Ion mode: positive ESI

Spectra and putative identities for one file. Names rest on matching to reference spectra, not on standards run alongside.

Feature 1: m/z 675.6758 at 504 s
(339.3451,44)
(338.3419,1000) C22H44NO+
(321.3151,87) C22H41O+
(303.3048,34)
(97.1011,43) C7H13+
(95.0854,29)
(83.0855,48) C6H11+
What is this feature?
Composition C44H87N2O2+; not identified further.

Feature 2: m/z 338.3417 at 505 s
(338.3420,1000) C22H44NO+ (precursor)
(321.3152,123) C22H41O+
(303.3047,63) C22H39+
(97.1012,68) C7H13+
(95.0855,42) C7H11+
(83.0855,77) C6H11+
(81.0699,38) C6H9+
(71.0855,39) C5H11+
(69.0699,72) C5H9+
(57.0699,59) C4H9+
Annotation?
[M+H]+ of FA 22:1 amide, C22H43NO; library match, given at the level the spectrum supports. The chain is known only by its carbons and double bonds.

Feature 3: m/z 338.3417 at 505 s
(338.3420,1000) C22H44NO+ (precursor)
(321.3157,131) C22H41O+
(303.3048,58) C22H39+
(97.1011,69) C7H13+
(95.0855,53) C7H11+
(83.0856,85) C6H11+
(81.0699,47) C6H9+
(71.0855,45) C5H11+
(69.0700,67) C5H9+
(57.0699,63) C4H9+
Annotation?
Composition C22H44NO+; not identified further. Possibly formed in the source.

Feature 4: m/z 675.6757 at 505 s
(339.3449,44)
(338.3421,1000) C22H44NO+
(321.3153,77) C22H41O+
(303.3048,28)
(97.1012,39)
(95.0856,26)
(83.0856,38)
Annotation?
Composition C44H87N2O2+; not identified further.

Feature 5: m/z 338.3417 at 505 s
(338.3417,1000) C22H44NO+ (precursor)
(321.3151,128) C22H41O+
(303.3047,53) C22H39+
(111.1169,39) C8H15+
(97.1012,61) C7H13+
(95.0854,45) C7H11+
(83.0854,72) C6H11+
(71.0854,38) C5H11+
(69.0700,57) C5H9+
(57.0698,57) C4H9+
Best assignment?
FA 22:1 amide, C22H43NO, [M+H]+ (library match). The chain is known only by its carbons and double bonds.

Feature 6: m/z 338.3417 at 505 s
(338.3419,1000) C22H44NO+ (precursor)
(321.3153,132) C22H41O+
(303.3044,62) C22H39+
(97.1012,70) C7H13+
(95.0856,36) C7H11+
(83.0855,69) C6H11+
(81.0699,33) C6H9+
(71.0855,38) C5H11+
(69.0699,59) C5H9+
(57.0699,58) C4H9+
What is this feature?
Composition C22H44NO+; not identified further. Class: Fatty Acyls. Possibly formed in the source.

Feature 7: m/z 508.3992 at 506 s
(143.1071,143) C8H15O2+
(125.0963,145) C8H13O+
(107.0855,253) C8H11+
(95.0854,240) C7H11+
(93.0699,158) C7H9+
(81.0699,626) C6H9+
(75.0440,405) C3H7O2+
(71.0492,115) C4H7O+
(69.0699,221) C5H9+
(59.0492,1000) C3H7O+
Identity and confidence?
Composition C30H54NO5+; not identified further. This ion alone may not settle the call.

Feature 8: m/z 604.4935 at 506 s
(604.4933,446) C37H66NO5+ (precursor)
(586.4827,1000) C37H64NO4+
(568.4720,103) C37H62NO3+
(320.2218,82) C19H30NO3+
(302.2113,143) C19H28NO2+
(193.1224,78) C12H17O2+
(165.1276,81) C11H17O+
(99.0804,74) C6H11O+
(94.0651,148) C6H8N+
Best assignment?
Best ion formula, uncertain: C37H66NO5+.

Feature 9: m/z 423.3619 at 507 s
(423.3623,1000) C30H47O+ (precursor)
(135.1169,279) C10H15+
(119.0856,280) C9H11+
(109.1012,422) C8H13+
(107.0855,452) C8H11+
(95.0855,451) C7H11+
(93.0698,389) C7H9+
(81.0699,505) C6H9+
(69.0699,311) C5H9+
(67.0542,249) C5H7+
Best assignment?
Composition C30H47O+; not identified further.

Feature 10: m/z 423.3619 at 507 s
(423.3606,1000) C30H47O+ (precursor)
(109.1012,486) C8H13+
(95.0856,566) C7H11+
(81.0699,678) C6H9+
What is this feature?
Composition C30H47O+; not identified further.
Structure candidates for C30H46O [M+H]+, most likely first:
  CC(C)C(C)C=CC(C)C1CCCCC2C3C=CC4=CC(=O)CCC4(C)C3CCC12C 0.11
  C=CC(C)CC1=C(CC)C(CCC=CC=CC)C(=O)C1CCC(C=CCC)=C(C)CC 0.03
  not listed 0.86

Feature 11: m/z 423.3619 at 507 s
(423.3618,1000) C30H47O+ (precursor)
(149.0962,412) C10H13O+
(121.1013,254) C9H13+
(119.0855,256) C9H11+
(109.1012,506) C8H13+
(107.0855,415) C8H11+
(95.0855,530) C7H11+
(93.0699,378) C7H9+
(81.0699,693) C6H9+
(69.0699,386) C5H9+
Best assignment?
Composition C30H47O+; not identified further.

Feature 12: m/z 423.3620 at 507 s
(423.3624,1000) C30H47O+ (precursor)
(135.1169,85) C10H15+
(109.1012,107) C8H13+
(107.0855,81) C8H11+
(95.0855,88) C7H11+
What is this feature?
Composition C30H47O+; not identified further.

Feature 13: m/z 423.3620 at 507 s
(423.3622,1000) C30H47O+ (precursor)
(405.3520,61) C30H45+
(149.1324,66) C11H17+
(147.1169,55) C11H15+
(135.1169,83) C10H15+
(121.1012,64) C9H13+
(109.1012,114) C8H13+
(107.0855,80) C8H11+
(95.0855,92) C7H11+
(81.0699,81) C6H9+
Identity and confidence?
Composition C30H47O+; not identified further.

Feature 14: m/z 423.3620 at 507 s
(423.3619,1000) C30H47O+ (precursor)
(405.3515,96) C30H45+
(109.1011,93) C8H13+
(95.0855,97) C7H11+
(81.0698,86) C6H9+
Which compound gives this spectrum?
Composition C30H47O+; not identified further.

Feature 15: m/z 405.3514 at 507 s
(405.3519,1000) C30H45+ (precursor)
(323.2741,27) C24H35+
(281.2265,26) C21H29+
(135.1170,26) C10H15+
(109.1013,51) C8H13+
(95.0855,46) C7H11+
(81.0700,50) C6H9+
(69.0699,37) C5H9+
What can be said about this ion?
Composition C30H45+; not identified further.

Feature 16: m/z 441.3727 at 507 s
(441.3723,1000) C30H49O2+ (precursor)
(423.3615,314) C30H47O+
(135.1169,131) C10H15+
(109.1012,220) C8H13+
(107.0854,123) C8H11+
(95.0855,140) C7H11+
(81.0699,146) C6H9+
Best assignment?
Composition C30H49O2+; not identified further.

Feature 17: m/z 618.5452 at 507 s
(618.5529,109) C39H72NO4+ (precursor)
(601.5385,69)
(600.5348,1000) C39H70NO3+
(582.5243,187) C39H68NO2+
(288.2322,139) C19H30NO+
(94.0651,113) C6H8N+
(82.0651,71) C5H8N+
Identity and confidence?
Composition C39H72NO4+; not identified further.

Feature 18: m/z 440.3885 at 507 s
(423.3619,999) C30H47O+
(149.1324,404) C11H17+
(147.1169,420) C11H15+
(135.1169,527) C10H15+
(121.1013,466) C9H13+
(109.1012,1000) C8H13+
(107.0855,459) C8H11+
(95.0855,712) C7H11+
(81.0699,662) C6H9+
(69.0699,434) C5H9+
What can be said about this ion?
Composition C30H50NO+; not identified further. This ion alone may not settle the call.

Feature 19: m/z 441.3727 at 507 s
(441.3723,1000) C30H49O2+ (precursor)
(423.3616,330) C30H47O+
(405.3506,92) C30H45+
(135.1167,96) C10H15+
(133.1010,72) C10H13+
(121.1014,71) C9H13+
(109.1012,200) C8H13+
(107.0853,76) C8H11+
(95.0854,148) C7H11+
(81.0701,122) C6H9+
Annotation?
Composition C30H49O2+; not identified further. Class: Prenol lipids.

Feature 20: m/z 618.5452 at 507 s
(618.5543,91)
(601.5390,78)
(600.5349,1000) C39H70NO3+
(582.5241,200) C39H68NO2+
(306.2429,71) C19H32NO2+
(288.2321,179) C19H30NO+
(271.2054,68) C19H27O+
(94.0651,118) C6H8N+
(82.0651,89) C5H8N+
(81.0699,64) C6H9+
Annotation?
Composition C39H72NO4+; not identified further.
